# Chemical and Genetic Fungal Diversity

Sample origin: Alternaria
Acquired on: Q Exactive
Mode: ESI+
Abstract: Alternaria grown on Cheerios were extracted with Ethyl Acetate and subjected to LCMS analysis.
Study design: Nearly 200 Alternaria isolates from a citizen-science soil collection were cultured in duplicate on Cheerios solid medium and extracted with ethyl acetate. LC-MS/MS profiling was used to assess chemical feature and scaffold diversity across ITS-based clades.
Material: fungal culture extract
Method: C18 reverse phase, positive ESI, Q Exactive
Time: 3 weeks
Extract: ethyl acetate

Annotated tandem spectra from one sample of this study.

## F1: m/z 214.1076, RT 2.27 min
172.097   100 (C8H14NO3+ loss of C2H2O)
95.049   45 (C6H7O+ loss of C4H9NO3)
107.049   40 (C7H7O+ loss of C3H9NO3)
214.108   23 (precursor)
119.049   18 (C8H7O+ loss of C2H9NO3)
79.054   16 (C6H7+ loss of C4H9NO4)
179.070   16 (C10H11O3+ loss of H2O + NH3)
135.044   14 (C8H7O2+ loss of C2H9NO2)
151.075   13 (C9H11O2+ loss of CH5NO2)
123.044   12 (C7H7O2+ loss of C3H9NO2)
95.086   10 (C7H11+ loss of C3H5NO4)
57.070   9 (C4H9+ loss of C6H7NO4)
137.060   9 (C8H9O2+ loss of C2H7NO2)
123.081   9 (C8H11O+ loss of C2H5NO3)
81.070   9 (C6H9+ loss of C4H7NO4)
105.070   9 (C8H9+ loss of C2H7NO4)
133.065   9 (C9H9O+ loss of CH7NO3)
97.065   8 (C6H9O+ loss of C4H7NO3)
197.081   8 (C10H13O4+ loss of NH3)
81.034   8 (C5H5O+ loss of C5H11NO3)
85.065   8 (C5H9O+ loss of C5H7NO3)
57.034   7 (C3H5O+ loss of C7H11NO3)
83.049   7 (C5H7O+ loss of C5H9NO3)
113.060   7 (C6H9O2+ loss of C4H7NO2)
86.096   7
139.039   7 (C7H7O3+ loss of C3H9NO)
149.940   6
91.054   6 (C7H7+ loss of C3H9NO4)
Assignment: The ion is C10H16NO4+. Confidence 1.00.

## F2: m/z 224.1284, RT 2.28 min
224.128   100 (precursor)
182.118   36 (C10H16NO2+ loss of C2H2O)
165.091   29 (C10H13O2+ loss of C2H5NO)
119.086   22 (C9H11+ loss of C3H7NO3)
123.080   17 (C8H11O+ loss of C4H7NO2)
164.107   17 (C10H14NO+ loss of C2H4O2)
81.070   14 (C6H9+ loss of C6H9NO3)
137.096   13 (C9H13O+ loss of C3H5NO2)
141.091   12 (C8H13O2+ loss of C4H5NO)
183.102   11 (C10H15O3+ loss of C2H3N)
147.081   9 (C10H11O+ loss of C2H7NO2)
105.070   8 (C8H9+ loss of C4H9NO3)
93.070   8 (C7H9+ loss of C5H9NO3)
109.101   7 (C8H13+ loss of C4H5NO3)
122.060   5 (C7H8NO+ loss of C5H10O2)
95.086   5 (C7H11+ loss of C5H7NO3)
207.065   5
81.034   5 (C5H5O+ loss of C7H13NO2)
161.060   4 (C10H9O2+ loss of C2H9NO)
79.054   4 (C6H7+ loss of C6H11NO3)
67.054   4 (C5H7+ loss of C7H11NO3)
127.039   4 (C6H7O3+ loss of C6H11N)
82.065   4 (C5H8N+ loss of C7H10O3)
122.096   4 (C8H12N+ loss of C4H6O3)
179.070   3 (C10H11O3+ loss of C2H7N)
91.054   3 (C7H7+ loss of C5H11NO3)
121.101   3 (C9H13+ loss of C3H5NO3)
123.044   3 (C7H7O2+ loss of C5H11NO)
Assignment: The ion is C12H18NO3+. Confidence 0.99.

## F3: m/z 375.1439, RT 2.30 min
161.060   100 (C10H9O2+)
95.049   97 (C6H7O+)
119.049   77 (C8H7O+)
105.070   58 (C8H9+)
133.065   51 (C9H9O+)
135.044   39 (C8H7O2+)
179.070   36 (C10H11O3+ loss of C10H12O4)
107.049   33 (C7H7O+)
79.054   31 (C6H7+)
123.080   26 (C8H11O+)
91.054   24 (C7H7+)
93.070   23 (C7H9+)
137.060   20 (C8H9O2+)
121.029   19 (C7H5O2+)
151.075   16 (C9H11O2+)
95.086   14 (C7H11+)
375.145   13 (precursor)
67.054   13 (C5H7+)
81.034   13 (C5H5O+)
83.049   13 (C5H7O+)
93.034   12 (C6H5O+)
85.028   11 (C4H5O2+)
123.044   11 (C7H7O2+)
83.013   10 (C4H3O2+)
57.034   10 (C3H5O+)
111.044   8 (C6H7O2+)
109.065   8 (C7H9O+)
81.070   8 (C6H9+)
Assignment: Tentative composition C20H23O7+. Confidence 0.81.

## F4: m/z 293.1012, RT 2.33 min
257.081   100 (C15H13O4+ loss of 2 H2O)
275.092   38 (C15H15O5+ loss of H2O)
229.086   24 (C14H13O3+ loss of CH2O2 + H2O)
293.101   20 (precursor)
270.042   11
288.053   11
258.085   9
202.108   8
201.091   7 (C13H13O2+ loss of C2H4O4)
193.139   7
121.028   7
239.072   7
213.091   6 (C14H13O2+ loss of CH4O4)
251.089   6
243.147   5
231.101   4 (C14H15O3+ loss of CH2O3)
123.117   4
155.031   4
81.034   4
143.094   4
276.095   4
69.034   4 (C4H5O+)
248.080   4
179.069   4
183.101   4
114.072   3
145.049   3
101.060   3
Assignment: C15H16O6, [M+H]+: Altenuene or an isomer (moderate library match). COc1cc(O)c2c(c1)C1=CC(O)C(O)CC1(C)OC2=O. Compound class: Benzopyrans.

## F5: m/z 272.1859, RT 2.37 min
272.186   100 (precursor)
58.065   79 (C3H8N+)
123.117   22 (C9H15+ loss of C5H11NO4)
140.143   8 (C9H18N+ loss of C5H8O4)
81.070   6 (C6H9+ loss of C8H17NO4)
84.081   5 (C5H10N+ loss of C9H16O4)
115.039   4 (C5H7O3+ loss of C9H19NO)
209.081   2
255.087   2
181.086   2
169.097   2
133.050   2
Assignment: Likely formula C14H25NO4 ([M+H]+, ion C14H26NO4+). Likely class: Fatty Acyls. Confidence 0.97.
Structure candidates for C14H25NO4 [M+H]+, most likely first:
COC(=O)CCC(=O)OC1CC(C)(C)NC(C)(C)C1: 25%
CC1(C)CC(OC(=O)CCCC(=O)O)CC(C)(C)N1: 23%
CC(CC(=O)OC1CC(C)(C)NC(C)(C)C1)C(=O)O: 4%
none of these: 48%

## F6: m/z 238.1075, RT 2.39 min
238.106   100 (precursor)
95.049   42 (C6H7O+ loss of C6H9NO3)
161.060   41 (C10H9O2+ loss of C2H7NO2)
134.060   35 (C8H8NO+ loss of C4H8O3)
198.113   33
179.070   32 (C10H11O3+ loss of C2H5NO)
135.044   28 (C8H7O2+ loss of C4H9NO2)
121.028   25 (C7H5O2+ loss of C5H11NO2)
152.071   25 (C8H10NO2+ loss of C4H6O2)
178.086   22 (C10H12NO2+ loss of C2H4O2)
60.045   22 (C2H6NO+ loss of C10H10O3)
133.065   21 (C9H9O+ loss of C3H7NO3)
138.055   20 (C7H8NO2+ loss of C5H8O2)
196.097   16 (C10H14NO3+ loss of C2H2O)
119.049   13 (C8H7O+ loss of C4H9NO3)
107.049   12 (C7H7O+ loss of C5H9NO3)
160.076   11 (C10H10NO+ loss of C2H6O3)
112.076   10 (C6H10NO+ loss of C6H6O3)
136.076   10 (C8H10NO+ loss of C4H6O3)
105.070   9 (C8H9+ loss of C4H7NO4)
137.060   9 (C8H9O2+ loss of C4H7NO2)
122.060   8 (C7H8NO+ loss of C5H8O3)
106.065   7 (C7H8N+ loss of C5H8O4)
84.081   7 (C5H10N+ loss of C7H6O4)
83.049   7 (C5H7O+ loss of C7H9NO3)
143.070   7 (C7H11O3+ loss of C5H5NO)
120.045   7 (C7H6NO+ loss of C5H10O3)
197.081   6 (C10H13O4+ loss of C2H3N)
Assignment: The ion is C12H16NO4+. Confidence 0.99.

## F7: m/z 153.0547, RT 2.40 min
107.049   100 (C7H7O+ loss of CH2O2)
79.054   84 (C6H7+ loss of C2H2O3)
125.060   45 (C7H9O2+ loss of CO)
153.055   34 (precursor)
111.044   22 (C6H7O2+ loss of C2H2O)
135.044   22 (C8H7O2+ loss of H2O)
97.065   17 (C6H9O+ loss of C2O2)
121.028   14 (C7H5O2+ loss of CH4O)
95.049   9 (C6H7O+ loss of C2H2O2)
93.034   8 (C6H5O+ loss of C2H4O2)
108.052   5
81.070   4 (C6H9+ loss of C2O3)
55.018   4 (C3H3O+ loss of C5H6O2)
83.049   4
80.058   4
85.029   4
109.029   4
107.086   4
65.039   4
110.060   3
135.081   3
67.054   3
93.070   3
111.968   3
53.039   2
83.013   2
69.034   2
57.034   2
Assignment: The ion is C8H9O3+. Confidence 1.00.

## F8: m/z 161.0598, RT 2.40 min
161.060   100 (precursor)
105.070   81 (C8H9+ loss of C2O2)
133.065   78 (C9H9O+ loss of CO)
115.054   13 (C9H7+ loss of CH2O2)
119.049   10 (C8H7O+ loss of C2H2O)
79.054   8 (C6H7+ loss of C4H2O2)
91.054   6 (C7H7+ loss of C3H2O2)
134.068   5
106.073   5
117.070   5 (C9H9+ loss of CO2)
55.018   5 (C3H3O+ loss of C7H6O)
103.054   5 (C8H7+ loss of C2H2O2)
138.034   4
95.013   3
56.965   2
139.033   2
84.960   2
137.987   2
Assignment: The ion is C10H9O2+. Confidence 1.00.

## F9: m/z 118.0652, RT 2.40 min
91.054   100 (C7H7+ loss of HCN)
118.065   51 (precursor)
95.049   15
72.081   8
53.039   6 (C4H5+ loss of C4H3N)
65.039   4
105.045   3
115.054   2
Assignment: The ion is C8H8N+. Confidence 1.00.

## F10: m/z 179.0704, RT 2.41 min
179.070   100 (precursor)
161.060   41 (C10H9O2+ loss of H2O)
95.049   35 (C6H7O+ loss of C4H4O2)
133.065   27 (C9H9O+ loss of CH2O2)
105.070   22 (C8H9+ loss of C2H2O3)
119.049   8 (C8H7O+ loss of C2H4O2)
57.034   8 (C3H5O+ loss of C7H6O2)
137.060   7 (C8H9O2+ loss of C2H2O)
151.075   6 (C9H11O2+ loss of CO)
135.044   5 (C8H7O2+ loss of C2H4O)
107.049   4 (C7H7O+ loss of C3H4O2)
79.054   4 (C6H7+ loss of C4H4O3)
111.044   4 (C6H7O2+ loss of C4H4O)
162.063   3
123.008   3
91.054   3 (C7H7+ loss of C3H4O3)
115.054   3 (C9H7+ loss of CH2O2 + H2O)
55.018   2 (C3H3O+ loss of C7H8O2)
123.044   2 (C7H7O2+ loss of C3H4O)
69.034   2 (C4H5O+ loss of C6H6O2)
109.065   2 (C7H9O+ loss of C3H2O2)
109.029   2 (C6H5O2+ loss of C4H6O)
99.008   2 (C4H3O3+ loss of C6H8)
81.070   2 (C6H9+ loss of C4H2O3)
85.028   2 (C4H5O2+ loss of C6H6O)
117.070   2 (C9H9+ loss of CH2O3)
134.068   2
96.052   1
Assignment: The ion is C10H11O3+. Confidence 1.00. May be an in-source fragment of F6.

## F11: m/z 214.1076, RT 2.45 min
172.097   100 (C8H14NO3+ loss of C2H2O)
214.107   24 (precursor)
95.049   20 (C6H7O+ loss of C4H9NO3)
107.049   15 (C7H7O+ loss of C3H9NO3)
151.073   15
57.070   10 (C4H9+ loss of C6H7NO4)
81.070   8 (C6H9+ loss of C4H7NO4)
86.096   8
139.073   8
85.065   8 (C5H9O+ loss of C5H7NO3)
119.049   8 (C8H7O+ loss of C2H9NO3)
179.070   7 (C10H11O3+ loss of H2O + NH3)
79.054   7 (C6H7+ loss of C4H9NO4)
95.086   6 (C7H11+ loss of C3H5NO4)
149.941   6
81.034   6 (C5H5O+ loss of C5H11NO3)
88.076   6
83.049   5 (C5H7O+ loss of C5H9NO3)
135.044   5 (C8H7O2+ loss of C2H9NO2)
105.070   5 (C8H9+ loss of C2H7NO4)
137.060   5 (C8H9O2+ loss of C2H7NO2)
173.100   5
149.096   5
123.044   5 (C7H7O2+ loss of C3H9NO2)
139.039   5 (C7H7O3+ loss of C3H9NO)
99.044   5 (C5H7O2+ loss of C5H9NO2)
197.081   5 (C10H13O4+ loss of NH3)
57.034   4 (C3H5O+ loss of C7H11NO3)
Assignment: The ion is C10H16NO4+. Confidence 1.00.

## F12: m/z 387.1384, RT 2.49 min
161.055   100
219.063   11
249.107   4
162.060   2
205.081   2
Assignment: Unknown.

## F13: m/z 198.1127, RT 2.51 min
115.075   100 (C6H11O2+ loss of C4H5NO)
69.070   100 (C5H9+ loss of C5H7NO3)
97.065   50 (C6H9O+ loss of C4H7NO2)
85.065   42 (C5H9O+ loss of C5H7NO2)
181.086   34 (C10H13O3+ loss of NH3)
79.054   29 (C6H7+ loss of C4H9NO3)
55.055   18 (C4H7+ loss of C6H9NO3)
135.080   18 (C9H11O+ loss of CH5NO2)
85.028   18 (C4H5O2+ loss of C6H11NO)
81.034   18 (C5H5O+ loss of C5H11NO2)
97.028   15 (C5H5O2+ loss of C5H11NO)
163.075   15 (C10H11O2+ loss of H2O + NH3)
121.065   14 (C8H9O+ loss of C2H7NO2)
182.090   14
67.054   13 (C5H7+ loss of C5H9NO3)
95.049   13 (C6H7O+ loss of C4H9NO2)
154.095   13
57.070   12 (C4H9+ loss of C6H7NO3)
183.102   12
116.079   12
146.961   12
128.951   11
153.091   11 (C9H13O2+ loss of CH3NO)
113.023   11 (C5H5O3+ loss of C5H11N)
107.086   11 (C8H11+ loss of C2H5NO3)
83.013   10 (C4H3O2+ loss of C6H13NO)
93.070   9 (C7H9+ loss of C3H7NO3)
70.073   9
Assignment: The ion is C10H16NO3+. Confidence 0.99.

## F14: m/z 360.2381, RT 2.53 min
360.238   100 (precursor)
146.118   60 (C7H16NO2+)
260.149   26 (C12H22NO5+ loss of C6H12O)
164.093   19
123.117   19 (C9H15+)
102.091   15 (C5H12NO+)
220.118   12 (C9H18NO5+ loss of C9H16O)
159.065   8 (C7H11O4+)
106.086   7 (C4H12NO2+)
81.070   5 (C6H9+)
115.039   4 (C5H7O3+)
84.081   4 (C5H10N+)
164.072   2
99.044   2 (C5H7O2+)
88.076   2
163.076   2
172.134   2
147.121   2
62.060   2
261.153   2
116.107   2
57.070   2
139.073   1
108.081   1
188.092   1
184.169   1
Assignment: Likely formula C18H33NO6 ([M+H]+, ion C18H34NO6+). Likely class: Fatty Acyls. Confidence 0.97.
Structure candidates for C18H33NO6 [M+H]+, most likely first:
COC(=O)CCC(=O)OCCOCCN1C(C)(C)CC(O)CC1(C)C (in silico): 13%
COC(=O)CCC(=O)OC1CC(C)(C)N(OCC(C)(C)O)C(C)(C)C1: 7%
none of these: 80%

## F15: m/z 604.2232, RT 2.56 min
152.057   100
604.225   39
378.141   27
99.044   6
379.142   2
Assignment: Not annotated.

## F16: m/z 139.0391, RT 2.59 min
121.028   100 (C7H5O2+ loss of H2O)
139.039   24 (precursor)
93.070   15
65.039   10 (C5H5+ loss of C2H2O3)
111.044   10 (C6H7O2+ loss of CO)
116.966   10
97.029   9 (C5H5O2+ loss of C2H2O)
93.034   9 (C6H5O+ loss of CH2O2)
83.049   8 (C5H7O+ loss of C2O2)
122.032   7
56.965   6
95.049   6 (C6H7O+ loss of CO2)
68.997   6 (C3HO2+ loss of C4H6O)
97.065   6
121.065   5
67.054   5 (C5H7+ loss of C2O3)
74.096   5
111.080   4
91.054   3
120.044   3
79.054   3
55.018   3
81.070   3
95.085   3
120.053   2
69.034   2
Assignment: The ion is C7H7O3+. Confidence 1.00.

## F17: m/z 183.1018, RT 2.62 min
183.102   100 (precursor)
125.060   23 (C7H9O2+ loss of C3H6O)
123.080   15 (C8H11O+ loss of C2H4O2)
93.070   14 (C7H9+ loss of C3H6O3)
97.065   13 (C6H9O+ loss of C4H6O2)
123.044   13 (C7H7O2+ loss of C3H8O)
113.023   12 (C5H5O3+ loss of C5H10)
119.086   7 (C9H11+ loss of CH2O2 + H2O)
165.091   7 (C10H13O2+ loss of H2O)
95.086   6 (C7H11+ loss of C3H4O3)
137.096   6 (C9H13O+ loss of CH2O2)
85.028   6 (C4H5O2+ loss of C6H10O)
147.080   5 (C10H11O+ loss of 2 H2O)
81.070   5 (C6H9+ loss of C4H6O3)
79.054   4 (C6H7+ loss of C4H8O3)
113.964   4
111.044   3 (C6H7O2+ loss of C4H8O)
95.049   3 (C6H7O+ loss of C4H8O2)
105.070   2 (C8H9+ loss of C2H6O3)
109.101   2 (C8H13+ loss of C2H2O3)
99.044   2 (C5H7O2+ loss of C5H8O)
107.049   2 (C7H7O+ loss of C3H8O2)
55.055   2 (C4H7+ loss of C6H8O3)
141.055   2 (C7H9O3+ loss of C3H6)
91.054   2 (C7H7+ loss of C3H8O3)
67.054   2 (C5H7+ loss of C5H8O3)
141.091   2 (C8H13O2+ loss of C2H2O)
71.049   1 (C4H7O+ loss of C6H8O2)
Assignment: The ion is C10H15O3+. Confidence 1.00.

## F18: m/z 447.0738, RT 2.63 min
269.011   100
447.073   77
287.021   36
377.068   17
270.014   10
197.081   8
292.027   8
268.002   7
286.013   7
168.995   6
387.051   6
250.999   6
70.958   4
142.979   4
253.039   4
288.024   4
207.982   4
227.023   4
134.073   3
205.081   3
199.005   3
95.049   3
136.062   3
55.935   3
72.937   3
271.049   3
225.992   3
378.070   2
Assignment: Unassigned.

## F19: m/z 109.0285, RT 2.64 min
81.034   100 (C5H5O+ loss of CO)
109.028   73 (precursor)
53.039   34 (C4H5+ loss of C2O2)
87.004   17
55.018   11 (C3H3O+ loss of C3H2O)
81.070   10
79.054   6
67.054   5
82.037   4
80.058   2
Assignment: The ion is C6H5O2+. Confidence 1.00.
Structure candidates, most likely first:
1,4-benzoquinone, O=C1C=CC(=O)C=C1 as [M+H]+: 27%
5-Hydroxymethyl-2-furancarboxaldehyde, O=Cc1ccc(CO)o1 as [M+H-H2O]+: 10%
1,2-Benzoquinone, O=C1C=CC=CC1=O as [M+H]+: 6%
none of these: 57%

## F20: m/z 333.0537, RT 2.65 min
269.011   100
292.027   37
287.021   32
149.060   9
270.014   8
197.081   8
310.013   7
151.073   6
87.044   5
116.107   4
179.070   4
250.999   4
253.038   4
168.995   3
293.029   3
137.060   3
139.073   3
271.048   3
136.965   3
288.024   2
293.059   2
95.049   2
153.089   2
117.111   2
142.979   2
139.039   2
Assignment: No confident match or formula.

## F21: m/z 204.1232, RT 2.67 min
141.091   100 (C8H13O2+ loss of CH5NO2)
187.097   77 (C9H15O4+ loss of NH3)
151.075   31 (C9H11O2+ loss of 2 H2O + NH3)
123.080   27 (C8H11O+ loss of CH7NO3)
169.086   21 (C9H13O3+ loss of H2O + NH3)
95.086   12 (C7H11+ loss of C2H7NO4)
85.028   6 (C4H5O2+ loss of C5H13NO2)
142.094   5
99.044   5 (C5H7O2+ loss of C4H11NO2)
113.060   4 (C6H9O2+ loss of C3H9NO2)
188.100   4
81.070   4
113.096   3
60.045   3
Assignment: The ion is C9H18NO4+. Confidence 1.00.

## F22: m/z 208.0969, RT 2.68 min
108.044   100 (C6H6NO+ loss of C5H8O2)
180.102   67 (C10H14NO2+ loss of CO)
101.060   63 (C5H9O2+ loss of C6H5NO)
208.097   44 (precursor)
120.081   34 (C8H10N+ loss of C3H4O3)
122.060   34 (C7H8NO+ loss of C4H6O2)
55.055   28 (C4H7+ loss of C7H7NO3)
162.091   24 (C10H12NO+ loss of CH2O2)
150.091   22 (C9H12NO+ loss of C2H2O2)
148.076   18 (C9H10NO+ loss of C2H4O2)
80.049   18 (C5H6N+ loss of C6H8O3)
83.049   16 (C5H7O+ loss of C6H7NO2)
131.086   9 (C10H11+ loss of CH3NO3)
149.096   8 (C10H13O+ loss of CHNO2)
134.096   6 (C9H12N+ loss of C2H2O3)
137.060   5 (C8H9O2+ loss of C3H5NO)
59.049   5 (C3H7O+ loss of C8H7NO2)
94.065   5 (C6H8N+ loss of C5H6O3)
191.107   5
181.106   5
190.086   4 (C11H12NO2+ loss of H2O)
145.101   4
109.048   4
113.964   3
163.112   3
121.065   3
107.086   3
71.049   3
Assignment: The ion is C11H14NO3+. Confidence 0.99.
